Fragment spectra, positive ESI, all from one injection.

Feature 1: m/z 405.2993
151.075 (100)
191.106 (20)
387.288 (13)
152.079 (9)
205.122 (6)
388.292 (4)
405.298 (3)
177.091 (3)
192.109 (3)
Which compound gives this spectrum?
Composition C25H41O4+; not identified further. Class: Prenol lipids. (p = 1.00). Energy setting: 28.
Peaks: m/z 405.298 precursor | m/z 387.288 C25H39O3+ (loss of H2O) | m/z 205.122 C13H17O2+ | m/z 191.106 C12H15O2+ | m/z 151.075 C9H11O2+

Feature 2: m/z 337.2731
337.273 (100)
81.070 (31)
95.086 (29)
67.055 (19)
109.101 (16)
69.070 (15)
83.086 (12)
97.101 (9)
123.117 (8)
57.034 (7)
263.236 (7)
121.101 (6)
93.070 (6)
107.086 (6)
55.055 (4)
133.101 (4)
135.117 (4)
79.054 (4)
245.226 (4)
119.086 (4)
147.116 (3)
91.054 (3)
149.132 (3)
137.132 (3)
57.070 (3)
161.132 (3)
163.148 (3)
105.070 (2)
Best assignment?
Composition C21H37O3+; not identified further. (p = 1.00). Energy setting: 28.
Peaks: m/z 337.273 precursor | m/z 263.236 C18H31O+ (loss of C3H6O2) | m/z 245.226 C18H29+ (loss of C3H8O3) | m/z 163.148 C12H19+ | m/z 161.132 C12H17+ | m/z 149.132 C11H17+ | m/z 147.116 C11H15+ | m/z 137.132 C10H17+ | m/z 135.117 C10H15+ | m/z 133.101 C10H13+ | m/z 123.117 C9H15+ | m/z 121.101 C9H13+ | m/z 119.086 C9H11+ | m/z 109.101 C8H13+ | m/z 107.086 C8H11+ | m/z 105.070 C8H9+ | m/z 97.101 C7H13+ | m/z 95.086 C7H11+ | m/z 93.070 C7H9+ | m/z 91.054 C7H7+ | m/z 83.086 C6H11+ | m/z 81.070 C6H9+ | m/z 79.054 C6H7+ | m/z 69.070 C5H9+ | m/z 67.055 C5H7+ | m/z 57.070 C4H9+ | m/z 57.034 C3H5O+ | m/z 55.055 C4H7+

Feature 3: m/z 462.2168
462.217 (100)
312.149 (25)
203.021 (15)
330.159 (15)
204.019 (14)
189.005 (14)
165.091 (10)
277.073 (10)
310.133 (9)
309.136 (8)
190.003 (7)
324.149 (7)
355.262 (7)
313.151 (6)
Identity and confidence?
Not annotated. Energy setting: 28.

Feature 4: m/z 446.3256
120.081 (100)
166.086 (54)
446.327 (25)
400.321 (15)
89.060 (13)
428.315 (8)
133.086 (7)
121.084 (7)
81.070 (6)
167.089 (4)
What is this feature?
Composition C27H44NO4+; not identified further. Class: Carboxylic acids and derivatives. (p = 0.99). Energy setting: 28.
Peaks: m/z 446.327 precursor | m/z 428.315 C27H42NO3+ (loss of H2O) | m/z 400.321 C26H42NO2+ (loss of CH2O2) | m/z 166.086 C9H12NO2+ | m/z 120.081 C8H10N+ | m/z 81.070 C6H9+

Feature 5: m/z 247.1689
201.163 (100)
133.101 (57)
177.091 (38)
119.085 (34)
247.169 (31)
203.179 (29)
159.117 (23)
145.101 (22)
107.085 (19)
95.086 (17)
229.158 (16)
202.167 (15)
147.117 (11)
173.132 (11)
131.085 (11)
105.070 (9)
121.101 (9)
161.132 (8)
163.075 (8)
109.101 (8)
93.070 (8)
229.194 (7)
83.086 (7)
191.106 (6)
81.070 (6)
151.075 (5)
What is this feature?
Composition C16H23O2+; not identified further. (p = 1.00). Energy setting: 28.
Peaks: m/z 247.169 precursor | m/z 229.158 C16H21O+ (loss of H2O) | m/z 203.179 C15H23+ (loss of CO2) | m/z 201.163 C15H21+ (loss of CH2O2) | m/z 191.106 C12H15O2+ (loss of C4H8) | m/z 177.091 C11H13O2+ (loss of C5H10) | m/z 173.132 C13H17+ (loss of C3H6O2) | m/z 163.075 C10H11O2+ (loss of C6H12) | m/z 161.132 C12H17+ (loss of C4H6O2) | m/z 159.117 C12H15+ (loss of C4H8O2) | m/z 151.075 C9H11O2+ (loss of C7H12) | m/z 147.117 C11H15+ | m/z 145.101 C11H13+ | m/z 133.101 C10H13+ | m/z 131.085 C10H11+ | m/z 121.101 C9H13+ | m/z 119.085 C9H11+ | m/z 109.101 C8H13+ | m/z 107.085 C8H11+ | m/z 105.070 C8H9+ | m/z 95.086 C7H11+ | m/z 93.070 C7H9+ | m/z 83.086 C6H11+ | m/z 81.070 C6H9+

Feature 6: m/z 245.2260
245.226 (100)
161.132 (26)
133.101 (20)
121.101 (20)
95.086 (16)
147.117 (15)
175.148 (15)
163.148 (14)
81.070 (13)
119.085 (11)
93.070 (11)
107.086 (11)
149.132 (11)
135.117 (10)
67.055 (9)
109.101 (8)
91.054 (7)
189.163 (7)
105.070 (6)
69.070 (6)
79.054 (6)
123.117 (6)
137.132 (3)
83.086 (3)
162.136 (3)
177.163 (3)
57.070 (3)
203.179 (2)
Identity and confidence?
Composition C18H29+; not identified further. (p = 1.00). Energy setting: 28.
Peaks: m/z 245.226 precursor | m/z 203.179 C15H23+ (loss of C3H6) | m/z 189.163 C14H21+ (loss of C4H8) | m/z 177.163 C13H21+ (loss of C5H8) | m/z 175.148 C13H19+ (loss of C5H10) | m/z 163.148 C12H19+ (loss of C6H10) | m/z 161.132 C12H17+ (loss of C6H12) | m/z 149.132 C11H17+ (loss of C7H12) | m/z 147.117 C11H15+ (loss of C7H14) | m/z 137.132 C10H17+ | m/z 135.117 C10H15+ | m/z 133.101 C10H13+ | m/z 123.117 C9H15+ | m/z 121.101 C9H13+ | m/z 119.085 C9H11+ | m/z 109.101 C8H13+ | m/z 107.086 C8H11+ | m/z 105.070 C8H9+ | m/z 95.086 C7H11+ | m/z 93.070 C7H9+ | m/z 91.054 C7H7+ | m/z 83.086 C6H11+ | m/z 81.070 C6H9+ | m/z 79.054 C6H7+ | m/z 69.070 C5H9+ | m/z 67.055 C5H7+ | m/z 57.070 C4H9+

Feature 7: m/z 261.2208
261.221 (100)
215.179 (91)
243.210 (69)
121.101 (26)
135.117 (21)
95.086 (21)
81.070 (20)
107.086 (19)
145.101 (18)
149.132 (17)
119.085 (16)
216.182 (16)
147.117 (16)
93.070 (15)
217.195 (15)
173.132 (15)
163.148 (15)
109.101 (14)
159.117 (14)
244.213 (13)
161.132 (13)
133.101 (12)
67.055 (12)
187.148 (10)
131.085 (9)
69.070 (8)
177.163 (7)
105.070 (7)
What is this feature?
Composition C18H29O+; not identified further. (p = 1.00). Energy setting: 28.
Peaks: m/z 261.221 precursor | m/z 243.210 C18H27+ (loss of H2O) | m/z 217.195 C16H25+ (loss of C2H4O) | m/z 215.179 C16H23+ (loss of C2H6O) | m/z 187.148 C14H19+ (loss of C4H10O) | m/z 177.163 C13H21+ (loss of C5H8O) | m/z 173.132 C13H17+ (loss of C5H12O) | m/z 163.148 C12H19+ (loss of C6H10O) | m/z 161.132 C12H17+ | m/z 159.117 C12H15+ | m/z 149.132 C11H17+ | m/z 147.117 C11H15+ | m/z 145.101 C11H13+ | m/z 135.117 C10H15+ | m/z 133.101 C10H13+ | m/z 131.085 C10H11+ | m/z 121.101 C9H13+ | m/z 119.085 C9H11+ | m/z 109.101 C8H13+ | m/z 107.086 C8H11+ | m/z 105.070 C8H9+ | m/z 95.086 C7H11+ | m/z 93.070 C7H9+ | m/z 81.070 C6H9+ | m/z 69.070 C5H9+ | m/z 67.055 C5H7+

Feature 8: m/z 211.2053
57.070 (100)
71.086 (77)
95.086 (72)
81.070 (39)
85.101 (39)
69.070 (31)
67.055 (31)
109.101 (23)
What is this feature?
Composition C14H27O+; not identified further. Class: Fatty Acyls. (p = 1.00). Energy setting: 28.
Peaks: m/z 109.101 C8H13+ | m/z 95.086 C7H11+ | m/z 85.101 C6H13+ | m/z 81.070 C6H9+ | m/z 71.086 C5H11+ | m/z 69.070 C5H9+ | m/z 67.055 C5H7+ | m/z 57.070 C4H9+

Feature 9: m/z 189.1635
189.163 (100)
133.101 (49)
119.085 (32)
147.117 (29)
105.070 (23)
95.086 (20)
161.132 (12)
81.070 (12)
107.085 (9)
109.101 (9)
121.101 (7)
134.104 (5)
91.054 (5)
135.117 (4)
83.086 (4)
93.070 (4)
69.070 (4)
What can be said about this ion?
Composition C14H21+; not identified further. (p = 1.00). Energy setting: 28.
Peaks: m/z 189.163 precursor | m/z 161.132 C12H17+ (loss of C2H4) | m/z 147.117 C11H15+ (loss of C3H6) | m/z 135.117 C10H15+ (loss of C4H6) | m/z 133.101 C10H13+ (loss of C4H8) | m/z 121.101 C9H13+ (loss of C5H8) | m/z 119.085 C9H11+ (loss of C5H10) | m/z 109.101 C8H13+ (loss of C6H8) | m/z 107.085 C8H11+ (loss of C6H10) | m/z 105.070 C8H9+ (loss of C6H12) | m/z 95.086 C7H11+ (loss of C7H10) | m/z 93.070 C7H9+ (loss of C7H12) | m/z 91.054 C7H7+ (loss of C7H14) | m/z 83.086 C6H11+ | m/z 81.070 C6H9+ | m/z 69.070 C5H9+

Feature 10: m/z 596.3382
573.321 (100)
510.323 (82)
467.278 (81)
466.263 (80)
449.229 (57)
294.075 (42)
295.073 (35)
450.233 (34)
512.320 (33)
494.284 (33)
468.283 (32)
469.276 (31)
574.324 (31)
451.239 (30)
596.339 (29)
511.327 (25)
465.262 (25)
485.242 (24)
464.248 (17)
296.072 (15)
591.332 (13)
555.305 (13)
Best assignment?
Unassigned. Energy setting: 28.

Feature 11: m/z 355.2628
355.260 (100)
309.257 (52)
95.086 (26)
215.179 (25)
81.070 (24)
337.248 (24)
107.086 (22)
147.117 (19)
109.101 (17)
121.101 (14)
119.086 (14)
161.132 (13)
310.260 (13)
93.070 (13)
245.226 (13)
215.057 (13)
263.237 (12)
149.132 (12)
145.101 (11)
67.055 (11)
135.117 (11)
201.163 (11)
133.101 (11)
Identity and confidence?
No confident match or formula. Energy setting: 28.

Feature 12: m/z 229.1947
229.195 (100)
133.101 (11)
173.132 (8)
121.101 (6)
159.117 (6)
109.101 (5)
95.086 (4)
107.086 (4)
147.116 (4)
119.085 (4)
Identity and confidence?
Composition C17H25+; not identified further. (p = 0.99). Energy setting: 28.
Peaks: m/z 229.195 precursor | m/z 173.132 C13H17+ (loss of C4H8) | m/z 159.117 C12H15+ (loss of C5H10) | m/z 147.116 C11H15+ (loss of C6H10) | m/z 133.101 C10H13+ (loss of C7H12) | m/z 121.101 C9H13+ | m/z 119.085 C9H11+ | m/z 109.101 C8H13+ | m/z 107.086 C8H11+ | m/z 95.086 C7H11+

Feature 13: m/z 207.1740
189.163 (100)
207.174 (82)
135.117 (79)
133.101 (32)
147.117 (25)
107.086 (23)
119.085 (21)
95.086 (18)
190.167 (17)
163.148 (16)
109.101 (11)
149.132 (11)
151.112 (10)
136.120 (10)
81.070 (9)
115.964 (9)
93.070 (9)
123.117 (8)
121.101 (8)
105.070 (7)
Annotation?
Composition C14H23O+; not identified further. (p = 1.00). Energy setting: 28.
Peaks: m/z 207.174 precursor | m/z 189.163 C14H21+ (loss of H2O) | m/z 163.148 C12H19+ (loss of C2H4O) | m/z 151.112 C10H15O+ (loss of C4H8) | m/z 149.132 C11H17+ (loss of C3H6O) | m/z 147.117 C11H15+ (loss of C3H8O) | m/z 135.117 C10H15+ (loss of C4H8O) | m/z 133.101 C10H13+ (loss of C4H10O) | m/z 123.117 C9H15+ (loss of C5H8O) | m/z 121.101 C9H13+ (loss of C5H10O) | m/z 119.085 C9H11+ (loss of C5H12O) | m/z 109.101 C8H13+ (loss of C6H10O) | m/z 107.086 C8H11+ | m/z 105.070 C8H9+ | m/z 95.086 C7H11+ | m/z 93.070 C7H9+ | m/z 81.070 C6H9+

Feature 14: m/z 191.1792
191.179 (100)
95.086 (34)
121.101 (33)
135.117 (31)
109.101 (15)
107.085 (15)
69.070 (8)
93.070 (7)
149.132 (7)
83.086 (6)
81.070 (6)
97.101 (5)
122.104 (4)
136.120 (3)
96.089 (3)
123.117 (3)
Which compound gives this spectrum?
Composition C14H23+; not identified further. (p = 1.00). Energy setting: 28.
Peaks: m/z 191.179 precursor | m/z 149.132 C11H17+ (loss of C3H6) | m/z 135.117 C10H15+ (loss of C4H8) | m/z 123.117 C9H15+ (loss of C5H8) | m/z 121.101 C9H13+ (loss of C5H10) | m/z 109.101 C8H13+ (loss of C6H10) | m/z 107.085 C8H11+ (loss of C6H12) | m/z 97.101 C7H13+ (loss of C7H10) | m/z 95.086 C7H11+ (loss of C7H12) | m/z 93.070 C7H9+ (loss of C7H14) | m/z 83.086 C6H11+ | m/z 81.070 C6H9+ | m/z 69.070 C5H9+

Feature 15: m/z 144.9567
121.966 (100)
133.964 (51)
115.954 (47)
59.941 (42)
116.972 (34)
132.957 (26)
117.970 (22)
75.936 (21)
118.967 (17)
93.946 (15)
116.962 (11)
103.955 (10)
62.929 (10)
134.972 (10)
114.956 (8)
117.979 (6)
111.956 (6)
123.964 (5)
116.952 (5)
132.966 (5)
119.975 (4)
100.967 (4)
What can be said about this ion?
Unknown. Energy setting: 28.

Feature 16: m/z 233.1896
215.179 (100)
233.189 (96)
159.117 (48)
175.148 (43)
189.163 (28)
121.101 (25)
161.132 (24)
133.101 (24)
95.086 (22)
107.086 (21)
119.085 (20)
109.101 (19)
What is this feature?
Composition C16H25O+; not identified further. (p = 1.00). Energy setting: 28.
Peaks: m/z 233.189 precursor | m/z 215.179 C16H23+ (loss of H2O) | m/z 189.163 C14H21+ (loss of C2H4O) | m/z 175.148 C13H19+ (loss of C3H6O) | m/z 161.132 C12H17+ (loss of C4H8O) | m/z 159.117 C12H15+ (loss of C4H10O) | m/z 133.101 C10H13+ | m/z 121.101 C9H13+ | m/z 119.085 C9H11+ | m/z 109.101 C8H13+ | m/z 107.086 C8H11+ | m/z 95.086 C7H11+

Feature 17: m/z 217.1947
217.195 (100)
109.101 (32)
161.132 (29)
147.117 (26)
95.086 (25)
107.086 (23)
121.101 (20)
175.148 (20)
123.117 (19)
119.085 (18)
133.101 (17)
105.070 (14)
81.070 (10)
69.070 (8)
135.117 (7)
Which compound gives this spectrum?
Composition C16H25+; not identified further. (p = 1.00). Energy setting: 28.
Peaks: m/z 217.195 precursor | m/z 175.148 C13H19+ (loss of C3H6) | m/z 161.132 C12H17+ (loss of C4H8) | m/z 147.117 C11H15+ (loss of C5H10) | m/z 135.117 C10H15+ (loss of C6H10) | m/z 133.101 C10H13+ (loss of C6H12) | m/z 123.117 C9H15+ (loss of C7H10) | m/z 121.101 C9H13+ (loss of C7H12) | m/z 119.085 C9H11+ (loss of C7H14) | m/z 109.101 C8H13+ | m/z 107.086 C8H11+ | m/z 105.070 C8H9+ | m/z 95.086 C7H11+ | m/z 81.070 C6H9+ | m/z 69.070 C5H9+

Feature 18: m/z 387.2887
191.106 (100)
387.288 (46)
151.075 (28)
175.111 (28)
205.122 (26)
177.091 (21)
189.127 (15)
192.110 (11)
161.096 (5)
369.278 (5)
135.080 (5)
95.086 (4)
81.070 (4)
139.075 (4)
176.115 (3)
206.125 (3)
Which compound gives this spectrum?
Tentative composition C25H39O3+. (p = 0.89). Energy setting: 28.
Peaks: m/z 387.288 precursor | m/z 369.278 C25H37O2+ (loss of H2O) | m/z 205.122 C13H17O2+ | m/z 191.106 C12H15O2+ | m/z 189.127 C13H17O+ | m/z 177.091 C11H13O2+ | m/z 175.111 C12H15O+ | m/z 161.096 C11H13O+ | m/z 151.075 C9H11O2+ | m/z 135.080 C9H11O+ | m/z 95.086 C7H11+ | m/z 81.070 C6H9+

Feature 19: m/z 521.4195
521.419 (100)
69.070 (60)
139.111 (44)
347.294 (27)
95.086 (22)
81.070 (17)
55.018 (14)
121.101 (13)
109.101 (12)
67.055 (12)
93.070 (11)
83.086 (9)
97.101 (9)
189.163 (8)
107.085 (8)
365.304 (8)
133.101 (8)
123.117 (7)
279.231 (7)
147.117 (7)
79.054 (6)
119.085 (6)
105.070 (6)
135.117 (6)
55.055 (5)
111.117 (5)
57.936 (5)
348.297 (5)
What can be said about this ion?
Ion C32H57O5+, likely [M+H]+ of C32H56O5; structure open. (p = 0.70). Energy setting: 28.
Peaks: m/z 521.419 precursor | m/z 365.304 C23H41O3+ | m/z 347.294 C23H39O2+ | m/z 279.231 C18H31O2+ | m/z 189.163 C14H21+ | m/z 147.117 C11H15+ | m/z 139.111 C9H15O+ | m/z 135.117 C10H15+ | m/z 133.101 C10H13+ | m/z 123.117 C9H15+ | m/z 121.101 C9H13+ | m/z 119.085 C9H11+ | m/z 111.117 C8H15+ | m/z 109.101 C8H13+ | m/z 107.085 C8H11+ | m/z 105.070 C8H9+ | m/z 97.101 C7H13+ | m/z 95.086 C7H11+ | m/z 93.070 C7H9+ | m/z 83.086 C6H11+ | m/z 81.070 C6H9+ | m/z 79.054 C6H7+ | m/z 69.070 C5H9+ | m/z 67.055 C5H7+ | m/z 55.055 C4H7+ | m/z 55.018 C3H3O+

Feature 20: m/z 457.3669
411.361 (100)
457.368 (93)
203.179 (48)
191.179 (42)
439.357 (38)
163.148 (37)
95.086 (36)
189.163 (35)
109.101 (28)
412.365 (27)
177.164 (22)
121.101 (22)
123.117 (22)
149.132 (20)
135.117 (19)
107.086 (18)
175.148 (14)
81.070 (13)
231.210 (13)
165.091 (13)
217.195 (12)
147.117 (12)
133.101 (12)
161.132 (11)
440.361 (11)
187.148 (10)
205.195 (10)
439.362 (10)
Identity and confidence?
Ion C30H49O3+, likely [M+H]+ of C30H48O3; structure open. Class: Prenol lipids. (p = 0.96). Energy setting: 28.
Peaks: m/z 457.368 precursor | m/z 439.357 C30H47O2+ (loss of H2O) | m/z 411.361 C29H47O+ (loss of CH2O2) | m/z 231.210 C17H27+ | m/z 217.195 C16H25+ | m/z 205.195 C15H25+ | m/z 203.179 C15H23+ | m/z 191.179 C14H23+ | m/z 189.163 C14H21+ | m/z 187.148 C14H19+ | m/z 177.164 C13H21+ | m/z 175.148 C13H19+ | m/z 165.091 C10H13O2+ | m/z 163.148 C12H19+ | m/z 161.132 C12H17+ | m/z 149.132 C11H17+ | m/z 147.117 C11H15+ | m/z 135.117 C10H15+ | m/z 133.101 C10H13+ | m/z 123.117 C9H15+ | m/z 121.101 C9H13+ | m/z 109.101 C8H13+ | m/z 107.086 C8H11+ | m/z 95.086 C7H11+ | m/z 81.070 C6H9+
Ranked candidates for C30H48O3 [M+H]+: Ursolic acid, CC1CCC2(C(=O)O)CCC3(C)C(=CCC4C5(C)CCC(O)C(C)(C)C5CCC43C)C2C1C: 14% | CC(C)C1CCC2(C(=O)O)CCC3(C)C(CCC4C5(C)CCC(=O)C(C)(C)C5CCC43C)C12: 11% | Oleanolic acid, CC1(C)CCC2(C(=O)O)CCC3(C)C(=CCC4C5(C)CCC(O)C(C)(C)C5CCC43C)C2C1: 8% | Bacosine, C=C(C)C1CCC2(C)CCC3(C(=O)O)C(CCC4C5(C)CCC(O)C(C)(C)C5CCC43C)C12: 4% | 28-oxoallobetulin, CC1(C)CCC23CCC4(C)C(CCC5C6(C)CCC(O)C(C)(C)C6CCC54C)C2C1OC3=O: 4% | something else: 59%

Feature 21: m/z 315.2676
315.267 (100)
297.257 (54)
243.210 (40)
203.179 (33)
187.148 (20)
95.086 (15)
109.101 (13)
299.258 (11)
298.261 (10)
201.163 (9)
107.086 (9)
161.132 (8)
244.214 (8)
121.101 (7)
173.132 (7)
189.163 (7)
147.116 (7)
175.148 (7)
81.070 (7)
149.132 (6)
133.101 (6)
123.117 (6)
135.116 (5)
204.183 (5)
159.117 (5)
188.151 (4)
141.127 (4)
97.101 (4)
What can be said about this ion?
Composition C22H35O+; not identified further. Class: Steroids and steroid derivatives. (p = 1.00). Energy setting: 28.
Peaks: m/z 315.267 precursor | m/z 297.257 C22H33+ (loss of H2O) | m/z 243.210 C18H27+ (loss of C4H8O) | m/z 203.179 C15H23+ | m/z 201.163 C15H21+ | m/z 189.163 C14H21+ | m/z 187.148 C14H19+ | m/z 175.148 C13H19+ | m/z 173.132 C13H17+ | m/z 161.132 C12H17+ | m/z 159.117 C12H15+ | m/z 149.132 C11H17+ | m/z 147.116 C11H15+ | m/z 141.127 C9H17O+ | m/z 135.116 C10H15+ | m/z 133.101 C10H13+ | m/z 123.117 C9H15+ | m/z 121.101 C9H13+ | m/z 109.101 C8H13+ | m/z 107.086 C8H11+ | m/z 97.101 C7H13+ | m/z 95.086 C7H11+ | m/z 81.070 C6H9+

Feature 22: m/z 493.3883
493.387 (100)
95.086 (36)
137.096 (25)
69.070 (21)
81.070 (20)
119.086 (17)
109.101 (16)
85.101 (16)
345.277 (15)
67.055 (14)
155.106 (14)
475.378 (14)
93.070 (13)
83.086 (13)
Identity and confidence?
Tentative composition C30H53O5+. (p = 0.77). Energy setting: 28.
Peaks: m/z 493.387 precursor | m/z 475.378 C30H51O4+ (loss of H2O) | m/z 155.106 C9H15O2+ | m/z 137.096 C9H13O+ | m/z 119.086 C9H11+ | m/z 109.101 C8H13+ | m/z 95.086 C7H11+ | m/z 93.070 C7H9+ | m/z 85.101 C6H13+ | m/z 83.086 C6H11+ | m/z 81.070 C6H9+ | m/z 69.070 C5H9+ | m/z 67.055 C5H7+
